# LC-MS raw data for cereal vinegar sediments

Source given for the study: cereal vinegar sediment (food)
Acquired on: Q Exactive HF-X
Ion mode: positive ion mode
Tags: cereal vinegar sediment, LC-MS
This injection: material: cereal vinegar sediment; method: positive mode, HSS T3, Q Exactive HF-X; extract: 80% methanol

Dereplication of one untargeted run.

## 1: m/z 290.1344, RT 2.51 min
Mz=83.050 | ab=14 | id=C5H7O+ / Mz=85.029 | ab=15 | id=C4H5O2+ / Mz=87.045 | ab=8 | id=C4H7O2+ / Mz=88.040 | ab=11 | id=C3H6NO2+ / Mz=97.029 | ab=8 | id=C5H5O2+ / Mz=102.056 | ab=38 | id=C4H8NO2+ / Mz=108.045 | ab=29 | id=C6H6NO+ / Mz=109.048 | ab=8 / Mz=111.045 | ab=151 | id=C6H7O2+ / Mz=116.071 | ab=16 | id=C5H10NO2+ / Mz=126.055 | ab=104 | id=C6H8NO2+ / Mz=127.059 | ab=36 / Mz=128.060 | ab=37 / Mz=129.103 | ab=7 | id=C6H13N2O+ / Mz=130.087 | ab=15 | id=C6H12NO2+ / Mz=144.066 | ab=7 | id=C6H10NO3+ / Mz=146.093 | ab=21 | id=C5H12N3O2+ / Mz=162.077 | ab=20 | id=C6H12NO4+ / Mz=168.077 | ab=14 | id=C7H10N3O2+ / Mz=173.092 | ab=20 | id=C7H13N2O3+ / Mz=184.073 | ab=13 | id=C7H10N3O3+ / Mz=186.088 | ab=23 | id=C7H12N3O3+ / Mz=204.098 | ab=54 | id=C7H14N3O4+ (C4H6O2 lost) / Mz=218.025 | ab=10 / Mz=236.104 | ab=13 | id=C11H14N3O3+ (3 H2O lost) / Mz=254.114 | ab=25 | id=C11H16N3O4+ (2 H2O lost) / Mz=272.119 | ab=103 / Mz=290.135 | ab=999 | id=C11H20N3O6+ (precursor)
Assignment: Composition C11H20N3O6+; not identified further. Another ion of the same compound would help confirm this. (p = 0.91)

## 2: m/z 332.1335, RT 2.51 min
Mz=70.066 | ab=999 | id=C4H8N+ / Mz=72.082 | ab=63 | id=C4H10N+ / Mz=81.034 | ab=87 | id=C5H5O+ / Mz=85.029 | ab=64 | id=C4H5O2+ / Mz=97.029 | ab=78 | id=C5H5O2+ / Mz=111.045 | ab=47 | id=C6H7O2+ / Mz=134.061 | ab=54 | id=C8H8NO+ / Mz=148.061 | ab=58 | id=C5H10NO4+ / Mz=152.071 | ab=250 | id=C8H10NO2+ / Mz=157.098 | ab=208 / Mz=170.082 | ab=914 | id=C8H12NO3+ / Mz=174.077 | ab=50 | id=C7H12NO4+ / Mz=185.093 | ab=161 / Mz=200.092 | ab=116 / Mz=235.093 | ab=199 / Mz=254.103 | ab=60 | id=C12H16NO5+ (C2H6O3 lost) / Mz=272.113 | ab=56 / Mz=286.102 | ab=133 / Mz=314.125 | ab=164 | id=C14H20NO7+ (H2O lost) / Mz=332.138 | ab=419 | id=C14H22NO8+ (precursor)
Assignment: Composition C14H22NO8+; not identified further. (p = 0.99)

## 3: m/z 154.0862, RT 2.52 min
Mz=79.055 | ab=92 | id=C6H7+ (C2H5NO2 lost) / Mz=81.071 | ab=307 | id=C6H9+ (C2H3NO2 lost) / Mz=84.045 | ab=62 / Mz=91.055 | ab=78 | id=C7H7+ (CH5NO2 lost) / Mz=94.066 | ab=45 | id=C6H8N+ (C2H4O2 lost) / Mz=95.050 | ab=52 | id=C6H7O+ (C2H5NO lost) / Mz=108.081 | ab=428 | id=C7H10N+ (CH2O2 lost) / Mz=109.065 | ab=57 | id=C7H9O+ (CH3NO lost) / Mz=119.050 | ab=107 | id=C8H7O+ (H2O + NH3 lost) / Mz=136.040 | ab=63 / Mz=136.076 | ab=807 | id=C8H10NO+ (H2O lost) / Mz=137.060 | ab=999 | id=C8H9O2+ (NH3 lost) / Mz=154.087 | ab=815 | id=C8H12NO2+ (precursor)
Assignment: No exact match. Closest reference: Terrein, CC=CC1=CC(=O)C(O)C1O ([M+H]+ 155.0703), shifted by -0.9840 (+HN -O). Ion C8H12NO2+, neutral C8H11NO2. Treat the relationship as a lead only.

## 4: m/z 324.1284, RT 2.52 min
Mz=72.082 | ab=166 | id=C4H10N+ / Mz=74.061 | ab=118 | id=C3H8NO+ / Mz=81.034 | ab=271 | id=C5H5O+ / Mz=84.082 | ab=149 | id=C5H10N+ / Mz=85.029 | ab=222 | id=C4H5O2+ / Mz=97.029 | ab=218 | id=C5H5O2+ / Mz=102.056 | ab=192 | id=C4H8NO2+ / Mz=110.072 | ab=117 / Mz=120.066 | ab=291 | id=C4H10NO3+ / Mz=125.048 | ab=128 | id=C6H7NO2+• / Mz=127.039 | ab=143 | id=C6H7O3+ / Mz=144.066 | ab=193 | id=C6H10NO3+ / Mz=150.092 | ab=294 | id=C9H12NO+ / Mz=152.071 | ab=158 | id=C8H10NO2+ / Mz=156.078 | ab=124 / Mz=162.076 | ab=116 | id=C6H12NO4+ / Mz=170.082 | ab=999 | id=C8H12NO3+ / Mz=182.081 | ab=132 | id=C9H12NO3+ / Mz=186.076 | ab=139 | id=C8H12NO4+ / Mz=198.076 | ab=139 | id=C9H12NO4+ / Mz=200.092 | ab=115 | id=C9H14NO4+ / Mz=210.076 | ab=450 | id=C10H12NO4+ / Mz=225.124 | ab=143 / Mz=228.088 | ab=321 | id=C10H14NO5+ (C2H8O4 lost) / Mz=250.049 | ab=131 / Mz=260.116 | ab=155 / Mz=288.109 | ab=473 | id=C12H18NO7+ (2 H2O lost) / Mz=306.119 | ab=301 | id=C12H20NO8+ (H2O lost)
Assignment: Ion C12H22NO9+, likely [M+H]+ of C12H21NO9; structure open. (p = 0.95)

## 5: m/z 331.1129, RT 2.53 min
Mz=70.066 | ab=862 | id=C4H8N+ / Mz=81.034 | ab=166 | id=C5H5O+ / Mz=84.045 | ab=199 | id=C4H6NO+ / Mz=97.029 | ab=743 | id=C5H5O2+ / Mz=127.040 | ab=176 | id=C6H7O3+ / Mz=130.050 | ab=145 | id=C5H8NO3+ / Mz=136.040 | ab=153 | id=C7H6NO2+ / Mz=138.055 | ab=277 | id=C7H8NO2+ / Mz=150.092 | ab=283 | id=C9H12NO+ / Mz=152.071 | ab=203 | id=C8H10NO2+ / Mz=169.061 | ab=780 | id=C7H9N2O3+ / Mz=170.082 | ab=617 | id=C8H12NO3+ / Mz=187.072 | ab=999 | id=C7H11N2O4+ / Mz=198.088 | ab=262 / Mz=199.092 | ab=371 / Mz=226.072 | ab=146 | id=C10H12NO5+ / Mz=237.088 | ab=573 | id=C11H13N2O4+ (C2H6O4 lost) / Mz=241.119 | ab=141 | id=C11H17N2O4+ (C2H2O4 lost) / Mz=249.088 | ab=140 | id=C12H13N2O4+ (CH6O4 lost) / Mz=265.083 | ab=361 | id=C12H13N2O5+ (CH6O3 lost) / Mz=267.098 | ab=157 | id=C12H15N2O5+ (CH2O2 + H2O lost) / Mz=277.083 | ab=616 | id=C13H13N2O5+ (3 H2O lost) / Mz=283.093 | ab=253 | id=C12H15N2O6+ (CH4O2 lost) / Mz=283.132 | ab=290 / Mz=295.094 | ab=447 | id=C13H15N2O6+ (2 H2O lost) / Mz=313.104 | ab=402 | id=C13H17N2O7+ (H2O lost) / Mz=313.143 | ab=482 / Mz=331.115 | ab=348 | id=C13H19N2O8+ (precursor)
Assignment: Level 4: C13H18N2O8 | [M+H]+.

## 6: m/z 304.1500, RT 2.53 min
Mz=70.066 | ab=345 | id=C4H8N+ / Mz=72.082 | ab=222 | id=C4H10N+ / Mz=73.085 | ab=100 / Mz=81.034 | ab=117 | id=C5H5O+ / Mz=84.045 | ab=77 | id=C4H6NO+ / Mz=84.081 | ab=163 | id=C5H10N+ / Mz=97.029 | ab=206 | id=C5H5O2+ / Mz=126.055 | ab=80 | id=C6H8NO2+ / Mz=128.071 | ab=76 | id=C6H10NO2+ / Mz=130.050 | ab=286 | id=C5H8NO3+ / Mz=130.087 | ab=999 | id=C6H12NO2+ / Mz=142.050 | ab=342 | id=C6H8NO3+ / Mz=147.077 | ab=544 | id=C5H11N2O3+ / Mz=160.061 | ab=215 | id=C6H10NO4+ / Mz=172.097 | ab=99 | id=C8H14NO3+ / Mz=191.082 | ab=80 | id=C10H11N2O2+ / Mz=214.071 | ab=87 / Mz=227.103 | ab=204 | id=C10H15N2O4+ (C2H7NO2 lost) / Mz=233.093 | ab=78 | id=C12H13N2O3+ (H9NO3 lost) / Mz=238.071 | ab=116 / Mz=240.094 | ab=72 / Mz=250.071 | ab=118 / Mz=258.094 | ab=97 / Mz=268.082 | ab=180 / Mz=269.114 | ab=102 | id=C12H17N2O5+ (H2O + NH3 lost) / Mz=286.093 | ab=276 / Mz=286.133 | ab=281 / Mz=287.125 | ab=249 | id=C12H19N2O6+ (NH3 lost)
Assignment: Ion C12H22N3O6+, likely [M+H]+ of C12H21N3O6; structure open. (p = 0.83)

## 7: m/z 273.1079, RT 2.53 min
Mz=84.045 | ab=77 | id=C4H6NO+ / Mz=97.029 | ab=644 | id=C5H5O2+ / Mz=109.029 | ab=82 | id=C6H5O2+ / Mz=114.055 | ab=60 | id=C5H8NO2+ / Mz=127.039 | ab=68 | id=C6H7O3+ / Mz=130.050 | ab=999 | id=C5H8NO3+ / Mz=142.050 | ab=228 | id=C6H8NO3+ / Mz=154.050 | ab=50 | id=C7H8NO3+ / Mz=164.071 | ab=62 | id=C9H10NO2+ / Mz=192.066 | ab=202 | id=C10H10NO3+ (CH7NO3 lost) / Mz=210.076 | ab=44 | id=C10H12NO4+ (CH5NO2 lost) / Mz=226.071 | ab=165 | id=C10H12NO5+ (CH5NO lost) / Mz=238.071 | ab=614 | id=C11H12NO5+ (H2O + NH3 lost) / Mz=256.082 | ab=156 / Mz=256.129 | ab=60
Assignment: Composition C11H17N2O6+; not identified further. (p = 1.00)

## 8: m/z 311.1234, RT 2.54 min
Mz=84.045 | ab=31 | id=C4H6NO+ / Mz=96.045 | ab=30 | id=C5H6NO+ / Mz=97.029 | ab=200 | id=C5H5O2+ / Mz=127.040 | ab=46 | id=C6H7O3+ / Mz=130.050 | ab=69 | id=C5H8NO3+ / Mz=130.087 | ab=35 | id=C6H12NO2+ / Mz=150.092 | ab=747 | id=C9H12NO+ / Mz=186.008 | ab=37 / Mz=212.056 | ab=68 | id=C9H10NO5+ (C5H9NO lost) / Mz=221.092 | ab=36 | id=C11H13N2O3+ (C3H6O3 lost) / Mz=238.072 | ab=138 | id=C11H12NO5+ (C3H7NO lost) / Mz=258.029 | ab=58 / Mz=293.116 | ab=41 / Mz=294.030 | ab=44 / Mz=300.040 | ab=52 / Mz=311.125 | ab=999 | id=C14H19N2O6+ (precursor)
Assignment: Composition C14H19N2O6+; not identified further. Class: Carboxylic acids and derivatives. (p = 0.99)

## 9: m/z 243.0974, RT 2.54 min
Mz=70.066 | ab=57 | id=C4H8N+ / Mz=81.034 | ab=103 | id=C5H5O+ / Mz=82.038 | ab=66 / Mz=84.045 | ab=43 | id=C4H6NO+ / Mz=84.081 | ab=68 | id=C5H10N+ / Mz=86.061 | ab=56 | id=C4H8NO+ / Mz=97.029 | ab=81 | id=C5H5O2+ / Mz=98.061 | ab=114 | id=C5H8NO+ / Mz=126.092 | ab=999 | id=C7H12NO+ / Mz=128.107 | ab=111 | id=C7H14NO+ / Mz=143.058 | ab=59 / Mz=150.092 | ab=56 | id=C9H12NO+ (CH3NO4 lost) / Mz=154.087 | ab=93 | id=C8H12NO2+ (C2H3NO3 lost) / Mz=156.077 | ab=53 / Mz=172.097 | ab=45 | id=C8H14NO3+ (C2HNO2 lost) / Mz=196.097 | ab=51 / Mz=197.092 | ab=64 | id=C9H13N2O3+ (CH2O2 lost) / Mz=197.129 | ab=117 / Mz=198.113 | ab=175 / Mz=225.086 | ab=41 / Mz=226.121 | ab=82 / Mz=243.101 | ab=218 | id=C10H15N2O5+ (precursor)
Assignment: Tentative composition C10H15N2O5+. (p = 0.72)

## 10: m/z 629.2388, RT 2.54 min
Mz=85.029 | ab=109 | id=C4H5O2+ / Mz=97.029 | ab=44 | id=C5H5O2+ / Mz=145.049 | ab=41 | id=C6H9O4+ / Mz=227.102 | ab=56 / Mz=287.124 | ab=117 | id=C12H19N2O6+ / Mz=305.136 | ab=999 | id=C12H21N2O7+
Assignment: Composition C24H41N2O17+; not identified further. (p = 0.94)

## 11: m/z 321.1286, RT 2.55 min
Mz=69.034 | ab=95 | id=C4H5O+ / Mz=70.066 | ab=93 | id=C4H8N+ / Mz=72.081 | ab=46 | id=C4H10N+ / Mz=84.045 | ab=71 | id=C4H6NO+ / Mz=84.082 | ab=104 | id=C5H10N+ / Mz=85.029 | ab=47 | id=C4H5O2+ / Mz=88.040 | ab=45 | id=C3H6NO2+ / Mz=97.029 | ab=73 | id=C5H5O2+ / Mz=100.076 | ab=595 | id=C5H10NO+ / Mz=102.056 | ab=63 | id=C4H8NO2+ / Mz=116.071 | ab=82 | id=C5H10NO2+ / Mz=128.071 | ab=109 | id=C6H10NO2+ / Mz=130.050 | ab=79 | id=C5H8NO3+ / Mz=130.087 | ab=82 | id=C6H12NO2+ / Mz=146.082 | ab=868 | id=C6H12NO3+ / Mz=148.061 | ab=167 | id=C5H10NO4+ / Mz=156.066 | ab=83 | id=C7H10NO3+ / Mz=160.097 | ab=999 | id=C7H14NO3+ / Mz=174.077 | ab=47 | id=C7H12NO4+ / Mz=209.093 | ab=61 | id=C10H13N2O3+ / Mz=211.072 | ab=60 | id=C9H11N2O4+ / Mz=231.099 | ab=72 | id=C9H15N2O5+ (C3H6O3 lost) / Mz=239.067 | ab=162 | id=C10H11N2O5+ (C2H10O3 lost) / Mz=241.119 | ab=53 | id=C11H17N2O4+ (CH4O4 lost) / Mz=257.077 | ab=250 | id=C10H13N2O6+ (C2H8O2 lost) / Mz=257.113 | ab=57 / Mz=275.124 | ab=350 / Mz=303.123 | ab=124
Assignment: Ion C12H21N2O8+, likely [M+H]+ of C12H20N2O8; structure open. (p = 0.95)

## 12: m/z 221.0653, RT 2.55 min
Mz=55.019 | ab=125 | id=C3H3O+ / Mz=57.034 | ab=196 | id=C3H5O+ / Mz=61.029 | ab=68 | id=C2H5O2+ / Mz=69.034 | ab=231 | id=C4H5O+ / Mz=71.014 | ab=42 | id=C3H3O2+ / Mz=71.050 | ab=45 | id=C4H7O+ / Mz=73.029 | ab=173 | id=C3H5O2+ / Mz=81.034 | ab=179 | id=C5H5O+ / Mz=85.029 | ab=282 | id=C4H5O2+ / Mz=87.045 | ab=115 | id=C4H7O2+ / Mz=97.029 | ab=523 | id=C5H5O2+ / Mz=99.045 | ab=195 | id=C5H7O2+ / Mz=113.024 | ab=97 | id=C5H5O3+ / Mz=115.040 | ab=999 | id=C5H7O3+ / Mz=125.024 | ab=318 | id=C6H5O3+ (C2H8O4 lost) / Mz=133.050 | ab=422 | id=C5H9O4+ (C3H4O3 lost) / Mz=143.034 | ab=97 | id=C6H7O4+ (C2H6O3 lost) / Mz=157.050 | ab=108 | id=C7H9O4+ (CH2O2 + H2O lost) / Mz=161.045 | ab=115 / Mz=175.061 | ab=146 | id=C7H11O5+ (CH2O2 lost) / Mz=179.055 | ab=45 / Mz=203.056 | ab=246 / Mz=203.082 | ab=71
Assignment: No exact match. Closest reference: Glucono-1,5-lactone, O=C1OC(CO)C(O)C(O)C1O ([M+H]+ 179.0550), shifted by +42.0106 (+C2H2O). That gives C8H12O7 ([M+H]+). The scaffold is a hypothesis.

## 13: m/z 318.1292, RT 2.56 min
Mz=70.066 | ab=512 | id=C4H8N+ / Mz=81.034 | ab=70 | id=C5H5O+ / Mz=84.082 | ab=94 | id=C5H10N+ / Mz=97.029 | ab=98 | id=C5H5O2+ / Mz=116.071 | ab=98 | id=C5H10NO2+ / Mz=126.092 | ab=81 | id=C7H12NO+ / Mz=129.103 | ab=338 | id=C6H13N2O+ / Mz=130.050 | ab=113 | id=C5H8NO3+ / Mz=138.056 | ab=111 | id=C7H8NO2+ / Mz=144.066 | ab=73 | id=C6H10NO3+ / Mz=144.102 | ab=99 | id=C7H14NO2+ / Mz=147.077 | ab=106 | id=C5H11N2O3+ / Mz=156.066 | ab=196 | id=C7H10NO3+ / Mz=158.093 | ab=81 | id=C6H12N3O2+ / Mz=168.066 | ab=75 | id=C8H10NO3+ / Mz=171.113 | ab=166 | id=C8H15N2O2+ / Mz=175.120 | ab=79 / Mz=182.093 | ab=531 | id=C8H12N3O2+ / Mz=186.076 | ab=171 / Mz=204.100 | ab=150 / Mz=224.104 | ab=69 | id=C10H14N3O3+ (C2H6O4 lost) / Mz=228.098 | ab=360 | id=C9H14N3O4+ (C3H6O3 lost) / Mz=254.114 | ab=178 | id=C11H16N3O4+ (CH2O2 + H2O lost) / Mz=255.135 | ab=161 / Mz=272.125 | ab=999 | id=C11H18N3O5+ (CH2O2 lost) / Mz=300.111 | ab=114 / Mz=300.146 | ab=264 / Mz=301.147 | ab=79
Assignment: Composition C12H20N3O7+; not identified further. (p = 1.00)

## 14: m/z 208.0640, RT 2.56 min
Mz=56.050 | ab=71 | id=C3H6N+ / Mz=74.024 | ab=43 | id=C2H4NO2+ / Mz=84.045 | ab=48 | id=C4H6NO+ / Mz=88.040 | ab=53 | id=C3H6NO2+ / Mz=98.061 | ab=194 | id=C5H8NO+ / Mz=114.056 | ab=126 | id=C5H8NO2+ (C2H6O2S lost) / Mz=133.032 | ab=86 | id=C5H9O2S+ (C2H5NO2 lost) / Mz=134.060 | ab=49 / Mz=144.066 | ab=999 | id=C6H10NO3+ (CH4OS lost) / Mz=162.058 | ab=310 | id=C6H12NO2S+ (CH2O2 lost) / Mz=166.054 | ab=105 | id=C5H12NO3S+ (C2H2O lost) / Mz=180.066 | ab=49 / Mz=208.062 | ab=300
Assignment: Ion C7H14NO4S+, likely [M+H]+ of C7H13NO4S; structure open. Class: Carboxylic acids and derivatives. (p = 0.98).
Candidates for C7H13NO4S [M+H]+, with the chance of each: N-Acetylmethionine sulfoxide, CC(=O)NC(CCS(C)=O)C(=O)O 0.23; not listed 0.77

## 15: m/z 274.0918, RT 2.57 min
Mz=84.045 | ab=77 | id=C4H6NO+ / Mz=97.029 | ab=601 | id=C5H5O2+ / Mz=109.029 | ab=91 | id=C6H5O2+ / Mz=114.055 | ab=60 | id=C5H8NO2+ / Mz=127.039 | ab=65 | id=C6H7O3+ / Mz=130.050 | ab=999 | id=C5H8NO3+ / Mz=142.050 | ab=230 | id=C6H8NO3+ / Mz=154.050 | ab=55 | id=C7H8NO3+ / Mz=164.071 | ab=66 | id=C9H10NO2+ / Mz=192.066 | ab=198 | id=C10H10NO3+ (CH6O4 lost) / Mz=197.092 | ab=76 / Mz=210.076 | ab=47 | id=C10H12NO4+ (CH2O2 + H2O lost) / Mz=226.072 | ab=167 | id=C10H12NO5+ (CH4O2 lost) / Mz=238.072 | ab=601 | id=C11H12NO5+ (2 H2O lost) / Mz=239.103 | ab=42 / Mz=256.082 | ab=149 | id=C11H14NO6+ (H2O lost) / Mz=256.129 | ab=46 / Mz=257.113 | ab=51
Assignment: Composition C11H16NO7+; not identified further. Class: Carboxylic acids and derivatives. (p = 0.99)

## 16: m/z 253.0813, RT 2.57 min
Mz=69.034 | ab=86 | id=C4H5O+ / Mz=70.066 | ab=117 | id=C4H8N+ / Mz=72.081 | ab=62 / Mz=74.024 | ab=89 | id=C2H4NO2+ / Mz=81.034 | ab=80 | id=C5H5O+ / Mz=84.045 | ab=49 | id=C4H6NO+ / Mz=84.082 | ab=129 | id=C5H10N+ / Mz=85.029 | ab=95 | id=C4H5O2+ / Mz=86.097 | ab=65 / Mz=97.029 | ab=158 | id=C5H5O2+ / Mz=98.060 | ab=56 | id=C5H8NO+ / Mz=109.029 | ab=65 | id=C6H5O2+ / Mz=121.029 | ab=67 | id=C7H5O2+ / Mz=144.066 | ab=536 | id=C6H10NO3+ / Mz=155.011 | ab=80 / Mz=162.055 | ab=999 | id=C9H8NO2+ (C2H5NO3 lost) / Mz=166.055 | ab=75 / Mz=177.074 | ab=53 / Mz=190.054 | ab=68 / Mz=191.082 | ab=86 | id=C10H11N2O2+ (CH2O3 lost) / Mz=197.056 | ab=102 | id=C8H9N2O4+ (C3H4O lost) / Mz=208.063 | ab=153 / Mz=209.099 | ab=52 / Mz=212.998 | ab=51 / Mz=231.008 | ab=55 / Mz=235.078 | ab=147 / Mz=235.108 | ab=66 / Mz=236.092 | ab=62
Assignment: Composition C11H13N2O5+; not identified further. (p = 1.00)

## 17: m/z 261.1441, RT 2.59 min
Mz=70.066 | ab=47 | id=C4H8N+ / Mz=72.082 | ab=275 | id=C4H10N+ / Mz=81.034 | ab=93 | id=C5H5O+ / Mz=82.038 | ab=51 / Mz=84.081 | ab=60 | id=C5H10N+ / Mz=85.029 | ab=47 | id=C4H5O2+ / Mz=97.029 | ab=93 | id=C5H5O2+ / Mz=118.087 | ab=200 | id=C5H12NO2+ / Mz=126.092 | ab=74 | id=C7H12NO+ / Mz=127.039 | ab=89 | id=C6H7O3+ / Mz=130.050 | ab=97 | id=C5H8NO3+ / Mz=130.087 | ab=120 | id=C6H12NO2+ / Mz=141.103 | ab=169 | id=C7H13N2O+ / Mz=143.058 | ab=47 / Mz=150.092 | ab=51 | id=C9H12NO+ / Mz=161.069 | ab=63 / Mz=195.113 | ab=103 | id=C10H15N2O2+ (CH6O3 lost) / Mz=196.097 | ab=92 | id=C10H14NO3+ (CH7NO2 lost) / Mz=198.113 | ab=219 | id=C10H16NO3+ (CH5NO2 lost) / Mz=216.124 | ab=999 | id=C10H18NO4+ (CH3NO lost) / Mz=234.134 | ab=119 | id=C10H20NO5+ (HCN lost) / Mz=243.106 | ab=42 / Mz=243.135 | ab=101 | id=C11H19N2O4+ (H2O lost) / Mz=244.118 | ab=650 | id=C11H18NO5+ (NH3 lost) / Mz=261.147 | ab=235 | id=C11H21N2O5+ (precursor)
Assignment: Composition C11H21N2O5+; not identified further. (p = 0.96)

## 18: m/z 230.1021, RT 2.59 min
Mz=152.071 | ab=41 | id=C8H10NO2+ (C2H6O3 lost) / Mz=166.087 | ab=466 | id=C9H12NO2+ (CH2O2 + H2O lost) / Mz=182.082 | ab=377 | id=C9H12NO3+ (CH4O2 lost) / Mz=194.081 | ab=102 | id=C10H12NO3+ (2 H2O lost) / Mz=212.092 | ab=999 | id=C10H14NO4+ (H2O lost) / Mz=230.103 | ab=383 | id=C10H16NO5+ (precursor)
Assignment: Composition C10H16NO5+; not identified further. (p = 1.00)

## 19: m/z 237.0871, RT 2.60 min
Mz=81.034 | ab=95 | id=C5H5O+ / Mz=84.045 | ab=73 | id=C4H6NO+ / Mz=97.029 | ab=120 | id=C5H5O2+ / Mz=109.029 | ab=569 | id=C6H5O2+ / Mz=114.055 | ab=55 | id=C5H8NO2+ / Mz=130.050 | ab=57 | id=C5H8NO3+ / Mz=142.050 | ab=102 | id=C6H8NO3+ (C5H5NO lost) / Mz=154.050 | ab=335 | id=C7H8NO3+ (C4H5NO lost) / Mz=164.071 | ab=308 | id=C9H10NO2+ (C2H3NO2 lost) / Mz=192.066 | ab=999 | id=C10H10NO3+ (CH3NO lost) / Mz=210.076 | ab=96 | id=C10H12NO4+ (HCN lost) / Mz=237.088 | ab=47 | id=C11H13N2O4+ (precursor)
Assignment: Composition C11H13N2O4+; not identified further. (p = 1.00)

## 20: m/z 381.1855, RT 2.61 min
Mz=72.082 | ab=218 | id=C4H10N+ / Mz=130.050 | ab=52 | id=C5H8NO3+ / Mz=150.092 | ab=131 | id=C9H12NO+ / Mz=180.102 | ab=42 | id=C10H14NO2+ / Mz=182.118 | ab=73 | id=C10H16NO2+ / Mz=196.097 | ab=41 | id=C10H14NO3+ / Mz=198.077 | ab=101 | id=C9H12NO4+ / Mz=198.112 | ab=54 / Mz=216.124 | ab=160 | id=C10H18NO4+ / Mz=219.135 | ab=84 | id=C9H19N2O4+ / Mz=221.104 | ab=104 / Mz=249.098 | ab=77 | id=C10H17O7+ / Mz=250.094 | ab=80 / Mz=279.135 | ab=68 | id=C14H19N2O4+ / Mz=297.145 | ab=999 | id=C14H21N2O5+ (CH8O4 lost) / Mz=309.144 | ab=55 / Mz=327.156 | ab=191 | id=C15H23N2O6+ (3 H2O lost) / Mz=345.167 | ab=266 | id=C15H25N2O7+ (2 H2O lost) / Mz=363.183 | ab=48 / Mz=364.162 | ab=54 | id=C15H26NO9+ (NH3 lost)
Assignment: Ion C15H29N2O9+, likely [M+H]+ of C15H28N2O9; structure open. Class: Carboxylic acids and derivatives. (p = 0.93)

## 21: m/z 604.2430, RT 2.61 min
Mz=72.082 | ab=60 | id=C4H10N+ / Mz=85.029 | ab=152 | id=C4H5O2+ / Mz=97.029 | ab=68 | id=C5H5O2+ / Mz=118.087 | ab=101 | id=C5H12NO2+ / Mz=127.039 | ab=79 | id=C6H7O3+ / Mz=130.087 | ab=164 | id=C6H12NO2+ / Mz=145.050 | ab=80 | id=C6H9O4+ / Mz=196.098 | ab=169 | id=C10H14NO3+ / Mz=216.123 | ab=175 | id=C10H18NO4+ / Mz=234.134 | ab=89 | id=C10H20NO5+ / Mz=244.119 | ab=378 | id=C11H18NO5+ / Mz=262.098 | ab=58 / Mz=262.129 | ab=999 | id=C11H20NO6+ / Mz=314.084 | ab=78 / Mz=424.181 | ab=74
Assignment: Ion C23H42NO17+, likely [M+H]+ of C23H41NO17; structure open. (p = 0.95)

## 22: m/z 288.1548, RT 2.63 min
Mz=69.034 | ab=46 | id=C4H5O+ / Mz=70.066 | ab=455 | id=C4H8N+ / Mz=72.082 | ab=62 | id=C4H10N+ / Mz=81.034 | ab=55 | id=C5H5O+ / Mz=85.029 | ab=126 | id=C4H5O2+ / Mz=97.029 | ab=155 | id=C5H5O2+ / Mz=99.045 | ab=50 | id=C5H7O2+ / Mz=108.045 | ab=264 | id=C6H6NO+ / Mz=113.964 | ab=41 / Mz=117.055 | ab=60 | id=C5H9O3+ / Mz=126.055 | ab=999 | id=C6H8NO2+ / Mz=127.040 | ab=55 | id=C6H7O3+ / Mz=141.103 | ab=181 | id=C7H13N2O+ / Mz=144.066 | ab=206 | id=C6H10NO3+ / Mz=145.050 | ab=41 | id=C6H9O4+ / Mz=168.066 | ab=44 | id=C8H10NO3+ / Mz=169.098 | ab=123 | id=C8H13N2O2+ / Mz=173.092 | ab=45 | id=C7H13N2O3+ / Mz=181.098 | ab=65 | id=C9H13N2O2+ / Mz=194.082 | ab=52 | id=C10H12NO3+ (C2H10N2O2 lost) / Mz=198.077 | ab=47 | id=C9H12NO4+ (C3H10N2O lost) / Mz=240.087 | ab=50 / Mz=242.106 | ab=75 / Mz=252.086 | ab=86 / Mz=270.099 | ab=148 / Mz=270.136 | ab=99 / Mz=271.094 | ab=49 / Mz=271.130 | ab=138 | id=C12H19N2O5+ (NH3 lost)
Assignment: Ion C12H22N3O5+, likely [M+H]+ of C12H21N3O5; structure open. (p = 0.86)
